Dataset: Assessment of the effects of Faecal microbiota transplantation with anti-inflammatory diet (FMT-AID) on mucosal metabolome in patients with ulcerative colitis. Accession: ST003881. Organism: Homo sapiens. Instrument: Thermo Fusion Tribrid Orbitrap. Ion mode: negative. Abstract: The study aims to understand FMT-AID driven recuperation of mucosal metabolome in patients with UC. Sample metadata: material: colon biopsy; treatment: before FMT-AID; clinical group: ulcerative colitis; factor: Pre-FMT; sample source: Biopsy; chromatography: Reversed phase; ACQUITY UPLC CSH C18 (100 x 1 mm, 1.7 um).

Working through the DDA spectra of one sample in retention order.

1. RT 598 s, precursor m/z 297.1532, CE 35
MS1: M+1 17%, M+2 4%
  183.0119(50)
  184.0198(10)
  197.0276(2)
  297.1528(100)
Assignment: Likely formula C16H26O3S ([M-H]-, ion C16H25O3S-). (p = 1.00).
Structure candidates for C16H26O3S [M-H]-, most likely first: 4-decan-3-ylbenzenesulfonic acid, CCCCCCCC(CC)c1ccc(S(=O)(=O)O)cc1, p=19% | 4-decan-2-ylbenzenesulfonic acid, CCCCCCCCC(C)c1ccc(S(=O)(=O)O)cc1, p=7% | 4-decylbenzenesulfonic acid, CCCCCCCCCCc1ccc(S(=O)(=O)O)cc1, p=5% | 4-decan-5-ylbenzenesulfonic acid, CCCCCC(CCCC)c1ccc(S(=O)(=O)O)cc1, p=4% | C10-LAS, CCCCCCC(CCC)c1ccc(S(=O)(=O)O)cc1, p=4% | something else, p=61%
Annotated peaks: 183.0119 C8H7O3S- | 184.0198 C8H8O3S-• | 197.0276 C9H9O3S- | 297.1528 C16H25O3S- (precursor)

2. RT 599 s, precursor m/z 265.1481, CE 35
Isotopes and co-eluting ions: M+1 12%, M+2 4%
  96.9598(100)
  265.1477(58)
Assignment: Ion formula C12H25O4S-; adduct and structure open. (p = 1.00).
Annotated peaks: 96.9598 HO4S- | 265.1477 C12H25O4S- (precursor)

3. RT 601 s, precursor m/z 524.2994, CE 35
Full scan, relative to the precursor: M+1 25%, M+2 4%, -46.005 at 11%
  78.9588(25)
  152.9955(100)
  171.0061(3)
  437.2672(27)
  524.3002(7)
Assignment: Lipid LPS 18:0 (C24H48NO9P, [M-H]-), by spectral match.
Annotated peaks: 78.9588 O3P- | 152.9955 C3H6O5P- | 171.0061 C3H8O6P- | 437.2672 C21H42O7P- | 524.3002 C24H47NO9P- (precursor)

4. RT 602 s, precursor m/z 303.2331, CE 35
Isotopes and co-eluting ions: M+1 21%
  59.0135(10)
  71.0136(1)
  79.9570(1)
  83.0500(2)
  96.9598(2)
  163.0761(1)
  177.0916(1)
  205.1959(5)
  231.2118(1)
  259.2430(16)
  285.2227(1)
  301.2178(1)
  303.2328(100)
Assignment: Likely formula C20H32O2 ([M-H]-, ion C20H31O2-). Class: Fatty Acyls. (p = 0.96).
Annotated peaks: 59.0135 C2H3O2- | 71.0136 C3H3O2- | 83.0500 C5H7O- | 177.0916 C11H13O2- | 205.1959 C15H25- | 231.2118 C17H27- | 259.2430 C19H31- | 285.2227 C20H29O- | 303.2328 C20H31O2- (precursor)

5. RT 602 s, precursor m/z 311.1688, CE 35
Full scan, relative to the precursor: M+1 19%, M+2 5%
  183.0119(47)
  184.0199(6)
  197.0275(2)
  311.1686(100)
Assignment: Ion formula C17H27O3S-; adduct and structure open. Class: Benzene and substituted derivatives. (p = 1.00).
Annotated peaks: 183.0119 C8H7O3S- | 184.0199 C8H8O3S-• | 197.0275 C9H9O3S- | 311.1686 C17H27O3S- (precursor)

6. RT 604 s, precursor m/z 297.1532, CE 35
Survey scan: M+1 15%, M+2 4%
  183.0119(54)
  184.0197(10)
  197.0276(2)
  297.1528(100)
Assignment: Likely formula C16H26O3S ([M-H]-, ion C16H25O3S-). Class: Benzene and substituted derivatives. (p = 1.00).
Structure candidates for C16H26O3S [M-H]-, most likely first: 4-decan-3-ylbenzenesulfonic acid, CCCCCCCC(CC)c1ccc(S(=O)(=O)O)cc1, p=19% | 4-decan-2-ylbenzenesulfonic acid, CCCCCCCCC(C)c1ccc(S(=O)(=O)O)cc1, p=7% | 4-decylbenzenesulfonic acid, CCCCCCCCCCc1ccc(S(=O)(=O)O)cc1, p=5% | 4-decan-5-ylbenzenesulfonic acid, CCCCCC(CCCC)c1ccc(S(=O)(=O)O)cc1, p=4% | C10-LAS, CCCCCCC(CCC)c1ccc(S(=O)(=O)O)cc1, p=4% | something else, p=61%
Annotated peaks: 183.0119 C8H7O3S- | 184.0197 C8H8O3S-• | 297.1528 C16H25O3S- (precursor)

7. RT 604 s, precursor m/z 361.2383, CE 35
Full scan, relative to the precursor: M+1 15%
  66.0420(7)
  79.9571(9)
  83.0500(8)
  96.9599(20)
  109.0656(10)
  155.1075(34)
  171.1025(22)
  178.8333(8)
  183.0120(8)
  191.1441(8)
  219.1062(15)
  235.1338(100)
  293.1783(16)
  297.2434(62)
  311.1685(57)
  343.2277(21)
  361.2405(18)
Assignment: Ion formula C22H33O4-; adduct and structure open. (p = 0.99).
Structure candidates for C22H34O4 [M-H]-, most likely first: O=C(O)CCCCCCC1C(=O)C=CC1C=CC(O)CC1CCCCC1, p=23% | CC#CCC(C)(C)C(O)C=CC1CCC(=O)C1CCCCCCC(=O)O, p=5% | O=C(O)CCCC=CCC1C2CCC(O2)C1C=CC(O)C1CCCCC1, p=3% | something else, p=69%
Annotated peaks: 83.0500 C5H7O- | 109.0656 C7H9O- | 155.1075 C9H15O2- | 171.1025 C9H15O3- | 191.1441 C13H19O- | 235.1338 C14H19O3- | 343.2277 C22H31O3- | 361.2405 C22H33O4- (precursor)

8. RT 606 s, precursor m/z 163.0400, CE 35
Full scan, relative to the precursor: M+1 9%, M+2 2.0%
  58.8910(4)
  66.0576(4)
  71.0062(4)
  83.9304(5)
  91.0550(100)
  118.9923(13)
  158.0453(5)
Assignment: Likely formula C9H8O3 ([M-H]-, ion C9H7O3-). (p = 0.98).
Structure candidates for C9H8O3 [M-H]-, most likely first: Phenylpyruvic acid, O=C(O)C(=O)Cc1ccccc1, p=35% | 4-oxatricyclo[5.2.1.02,6]dec-1-ene-3,5-dione, O=C1OC(=O)C2C1=C1CCC2C1, p=3% | something else, p=62%
Annotated peaks: 91.0550 C7H7-

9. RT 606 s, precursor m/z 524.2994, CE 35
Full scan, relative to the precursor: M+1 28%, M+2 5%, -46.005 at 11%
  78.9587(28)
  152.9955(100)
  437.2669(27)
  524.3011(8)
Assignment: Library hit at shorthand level: LPS 18:0 | C24H48NO9P | [M-H]-.
Annotated peaks: 78.9587 O3P- | 152.9955 C3H6O5P- | 437.2669 C21H42O7P- | 524.3011 C24H47NO9P- (precursor)

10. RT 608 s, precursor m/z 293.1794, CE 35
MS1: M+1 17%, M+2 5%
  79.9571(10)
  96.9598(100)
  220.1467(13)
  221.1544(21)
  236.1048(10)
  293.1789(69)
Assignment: Tentative: Myristyl sulfate (C14H30O4S, [M-H]-), CCCCCCCCCCCCCCOS(=O)(=O)O, or a close isomer. Branching and double-bond position are not determined by this spectrum. Class: Organic acids and derivatives > Organic sulfuric acids and derivatives.
Annotated peaks: 96.9598 HO4S- | 221.1544 C14H21O2- | 293.1789 C14H29O4S- (precursor)

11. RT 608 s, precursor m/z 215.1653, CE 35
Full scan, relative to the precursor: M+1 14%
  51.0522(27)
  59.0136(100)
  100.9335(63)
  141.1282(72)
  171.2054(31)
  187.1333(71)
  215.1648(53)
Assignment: Ion formula C12H23O3-; adduct and structure open. (p = 1.00).
Annotated peaks: 59.0136 C2H3O2- | 141.1282 C9H17O- | 187.1333 C10H19O3- | 215.1648 C12H23O3- (precursor)

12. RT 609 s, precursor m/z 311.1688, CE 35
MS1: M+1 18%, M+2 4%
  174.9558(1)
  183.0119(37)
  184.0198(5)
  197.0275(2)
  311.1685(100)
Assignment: Likely formula C17H28O3S ([M-H]-, ion C17H27O3S-). Class: Benzene and substituted derivatives. (p = 0.99).
Structure candidates for C17H28O3S [M-H]-, most likely first: 4-undecan-3-ylbenzenesulfonic acid, CCCCCCCCC(CC)c1ccc(S(=O)(=O)O)cc1, p=13% | 4-undecan-6-ylbenzenesulfonic acid, CCCCCC(CCCCC)c1ccc(S(=O)(=O)O)cc1, p=11% | C11-LAS, CCCCCCC(CCCC)c1ccc(S(=O)(=O)O)cc1, p=7% | 4-undecan-2-ylbenzenesulfonic acid, CCCCCCCCCC(C)c1ccc(S(=O)(=O)O)cc1, p=7% | something else, p=62%
Annotated peaks: 183.0119 C8H7O3S- | 184.0198 C8H8O3S-• | 197.0275 C9H9O3S- | 311.1685 C17H27O3S- (precursor)

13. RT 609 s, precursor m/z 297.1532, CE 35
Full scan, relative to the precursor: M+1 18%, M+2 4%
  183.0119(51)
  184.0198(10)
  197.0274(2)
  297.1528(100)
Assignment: Likely formula C16H26O3S ([M-H]-, ion C16H25O3S-). Class: Benzene and substituted derivatives. (p = 1.00).
Structure candidates for C16H26O3S [M-H]-, most likely first: 4-decan-3-ylbenzenesulfonic acid, CCCCCCCC(CC)c1ccc(S(=O)(=O)O)cc1, p=19% | 4-decan-2-ylbenzenesulfonic acid, CCCCCCCCC(C)c1ccc(S(=O)(=O)O)cc1, p=7% | 4-decylbenzenesulfonic acid, CCCCCCCCCCc1ccc(S(=O)(=O)O)cc1, p=5% | 4-decan-5-ylbenzenesulfonic acid, CCCCCC(CCCC)c1ccc(S(=O)(=O)O)cc1, p=4% | C10-LAS, CCCCCCC(CCC)c1ccc(S(=O)(=O)O)cc1, p=4% | something else, p=61%
Annotated peaks: 183.0119 C8H7O3S- | 184.0198 C8H8O3S-• | 197.0274 C9H9O3S- | 297.1528 C16H25O3S- (precursor)

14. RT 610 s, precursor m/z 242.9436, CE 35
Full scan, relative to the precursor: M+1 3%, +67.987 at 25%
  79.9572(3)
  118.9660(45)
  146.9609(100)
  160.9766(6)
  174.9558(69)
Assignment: Unassigned.

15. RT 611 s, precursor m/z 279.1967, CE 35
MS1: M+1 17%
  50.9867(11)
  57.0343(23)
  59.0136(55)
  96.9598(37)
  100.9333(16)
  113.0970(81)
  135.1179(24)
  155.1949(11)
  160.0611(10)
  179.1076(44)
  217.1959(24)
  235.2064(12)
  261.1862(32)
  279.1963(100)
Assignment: C17H28O3, [M-H]-: FA 17:3;O or an isomer (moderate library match).
Annotated peaks: 59.0136 C2H3O2- | 113.0970 C7H13O- | 135.1179 C10H15- | 179.1076 C11H15O2- | 217.1959 C16H25- | 235.2064 C16H27O- | 261.1862 C17H25O2- | 279.1963 C17H27O3- (precursor)

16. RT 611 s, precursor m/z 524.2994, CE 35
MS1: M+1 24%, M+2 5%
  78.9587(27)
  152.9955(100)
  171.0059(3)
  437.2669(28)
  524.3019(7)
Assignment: Lipid LPS 18:0 (C24H48NO9P, [M-H]-), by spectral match.
Annotated peaks: 78.9587 O3P- | 152.9955 C3H6O5P- | 171.0059 C3H8O6P- | 437.2669 C21H42O7P- | 524.3019 C24H47NO9P- (precursor)

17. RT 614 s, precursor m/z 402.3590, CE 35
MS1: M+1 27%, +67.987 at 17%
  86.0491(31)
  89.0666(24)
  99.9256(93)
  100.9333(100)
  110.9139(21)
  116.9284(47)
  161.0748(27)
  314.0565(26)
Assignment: Unassigned.

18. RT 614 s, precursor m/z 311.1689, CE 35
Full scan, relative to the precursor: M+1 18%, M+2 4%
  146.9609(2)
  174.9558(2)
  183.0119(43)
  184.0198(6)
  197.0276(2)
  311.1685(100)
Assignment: Ion formula C17H27O3S-; adduct and structure open. Class: Benzene and substituted derivatives. (p = 1.00).
Annotated peaks: 183.0119 C8H7O3S- | 184.0198 C8H8O3S-• | 197.0276 C9H9O3S- | 311.1685 C17H27O3S- (precursor)

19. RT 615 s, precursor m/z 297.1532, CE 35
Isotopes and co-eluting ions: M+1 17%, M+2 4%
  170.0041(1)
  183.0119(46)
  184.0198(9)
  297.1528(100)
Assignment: Likely formula C16H26O3S ([M-H]-, ion C16H25O3S-). Class: Benzene and substituted derivatives. (p = 1.00).
Structure candidates for C16H26O3S [M-H]-, most likely first: 4-decan-3-ylbenzenesulfonic acid, CCCCCCCC(CC)c1ccc(S(=O)(=O)O)cc1, p=19% | 4-decan-2-ylbenzenesulfonic acid, CCCCCCCCC(C)c1ccc(S(=O)(=O)O)cc1, p=7% | 4-decylbenzenesulfonic acid, CCCCCCCCCCc1ccc(S(=O)(=O)O)cc1, p=5% | 4-decan-5-ylbenzenesulfonic acid, CCCCCC(CCCC)c1ccc(S(=O)(=O)O)cc1, p=4% | C10-LAS, CCCCCCC(CCC)c1ccc(S(=O)(=O)O)cc1, p=4% | something else, p=61%
Annotated peaks: 183.0119 C8H7O3S- | 184.0198 C8H8O3S-• | 297.1528 C16H25O3S- (precursor)

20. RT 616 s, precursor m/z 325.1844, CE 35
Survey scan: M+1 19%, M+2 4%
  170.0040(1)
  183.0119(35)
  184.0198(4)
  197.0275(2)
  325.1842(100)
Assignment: Ion formula C18H29O3S-; adduct and structure open. Class: Benzene and substituted derivatives. (p = 1.00).
Annotated peaks: 183.0119 C8H7O3S- | 184.0198 C8H8O3S-• | 197.0275 C9H9O3S- | 325.1842 C18H29O3S- (precursor)

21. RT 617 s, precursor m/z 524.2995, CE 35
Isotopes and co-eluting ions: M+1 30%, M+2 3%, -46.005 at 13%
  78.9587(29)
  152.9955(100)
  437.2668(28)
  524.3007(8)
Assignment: [M-H]- of LPS 18:0, C24H48NO9P; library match, given at the level the spectrum supports.
Annotated peaks: 78.9587 O3P- | 152.9955 C3H6O5P- | 437.2668 C21H42O7P- | 524.3007 C24H47NO9P- (precursor)

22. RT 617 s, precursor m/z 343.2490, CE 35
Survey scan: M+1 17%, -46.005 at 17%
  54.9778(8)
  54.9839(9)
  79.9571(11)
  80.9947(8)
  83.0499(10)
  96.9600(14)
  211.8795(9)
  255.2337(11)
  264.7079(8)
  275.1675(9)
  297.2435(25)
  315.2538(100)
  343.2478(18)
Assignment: Ion formula C19H35O5-; adduct and structure open. Class: Fatty Acyls. (p = 0.99).
Annotated peaks: 83.0499 C5H7O- | 297.2435 C18H33O3- | 315.2538 C18H35O4- | 343.2478 C19H35O5- (precursor)

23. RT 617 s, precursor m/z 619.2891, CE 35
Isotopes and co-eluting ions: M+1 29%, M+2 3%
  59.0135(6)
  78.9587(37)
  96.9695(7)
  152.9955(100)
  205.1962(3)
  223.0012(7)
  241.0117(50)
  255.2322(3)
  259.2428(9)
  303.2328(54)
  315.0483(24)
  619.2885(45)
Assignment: Fragments are those of a lysophosphatidylinositol. Mass fits LPI 20:4, C29H49O12P, as [M-H]-.
Annotated peaks: 59.0135 C2H3O2- | 78.9587 O3P- | 96.9695 H2O4P- | 152.9955 C3H6O5P- | 223.0012 C6H8O7P- | 241.0117 C6H10O8P- | 259.2428 C19H31- | 303.2328 C20H31O2- | 315.0483 C9H16O10P- | 619.2885 C29H48O12P- (precursor)

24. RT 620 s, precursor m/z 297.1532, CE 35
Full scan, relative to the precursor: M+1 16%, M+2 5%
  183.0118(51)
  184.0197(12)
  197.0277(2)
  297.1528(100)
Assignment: Likely formula C16H26O3S ([M-H]-, ion C16H25O3S-). Class: Benzene and substituted derivatives. (p = 1.00).
Structure candidates for C16H26O3S [M-H]-, most likely first: 4-decan-3-ylbenzenesulfonic acid, CCCCCCCC(CC)c1ccc(S(=O)(=O)O)cc1, p=19% | 4-decan-2-ylbenzenesulfonic acid, CCCCCCCCC(C)c1ccc(S(=O)(=O)O)cc1, p=7% | 4-decylbenzenesulfonic acid, CCCCCCCCCCc1ccc(S(=O)(=O)O)cc1, p=5% | 4-decan-5-ylbenzenesulfonic acid, CCCCCC(CCCC)c1ccc(S(=O)(=O)O)cc1, p=4% | C10-LAS, CCCCCCC(CCC)c1ccc(S(=O)(=O)O)cc1, p=4% | something else, p=61%
Annotated peaks: 183.0118 C8H7O3S- | 184.0197 C8H8O3S-• | 197.0277 C9H9O3S- | 297.1528 C16H25O3S- (precursor)

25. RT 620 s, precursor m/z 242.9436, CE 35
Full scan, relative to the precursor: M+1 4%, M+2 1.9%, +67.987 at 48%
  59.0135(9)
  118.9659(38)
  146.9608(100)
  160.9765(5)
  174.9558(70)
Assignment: No annotation.

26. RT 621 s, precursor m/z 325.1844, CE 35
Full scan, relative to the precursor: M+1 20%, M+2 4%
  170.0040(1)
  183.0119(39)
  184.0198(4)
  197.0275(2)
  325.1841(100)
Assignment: Ion formula C18H29O3S-; adduct and structure open. Class: Benzene and substituted derivatives. (p = 1.00).
Annotated peaks: 183.0119 C8H7O3S- | 184.0198 C8H8O3S-• | 197.0275 C9H9O3S- | 325.1841 C18H29O3S- (precursor)

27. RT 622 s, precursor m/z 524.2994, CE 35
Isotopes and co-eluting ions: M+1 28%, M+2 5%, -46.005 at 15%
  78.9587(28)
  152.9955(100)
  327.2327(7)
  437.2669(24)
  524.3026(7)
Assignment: [M-H]- of LPS 18:0, C24H48NO9P; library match, given at the level the spectrum supports.
Annotated peaks: 78.9587 O3P- | 152.9955 C3H6O5P- | 437.2669 C21H42O7P- | 524.3026 C24H47NO9P- (precursor)

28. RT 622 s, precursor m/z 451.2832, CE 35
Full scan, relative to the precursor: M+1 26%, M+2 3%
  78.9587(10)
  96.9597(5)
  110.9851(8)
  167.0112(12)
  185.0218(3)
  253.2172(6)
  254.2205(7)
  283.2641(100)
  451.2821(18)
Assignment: Likely formula C22H45O7P ([M-H]-, ion C22H44O7P-). Class: Glycerophospholipids. (p = 0.97).
Structure candidates for C22H45O7P [M-H]-, most likely first: CCCCCCCCCCCCCCCCCC(=O)OCC(O)COP(=O)(O)OC, p=30% | CCCCCCCCCCCCCCCCCC(=O)OC(CO)COP(=O)(O)OC (in silico), p=3% | something else, p=67%
Annotated peaks: 78.9587 O3P- | 110.9851 CH4O4P- | 167.0112 C4H8O5P- | 253.2172 C16H29O2- | 283.2641 C18H35O2- | 451.2821 C22H44O7P- (precursor)

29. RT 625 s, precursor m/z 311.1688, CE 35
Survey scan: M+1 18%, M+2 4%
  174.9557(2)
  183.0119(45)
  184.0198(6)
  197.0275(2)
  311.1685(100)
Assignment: Ion formula C17H27O3S-; adduct and structure open. Class: Benzene and substituted derivatives. (p = 1.00).
Annotated peaks: 183.0119 C8H7O3S- | 184.0198 C8H8O3S-• | 311.1685 C17H27O3S- (precursor)
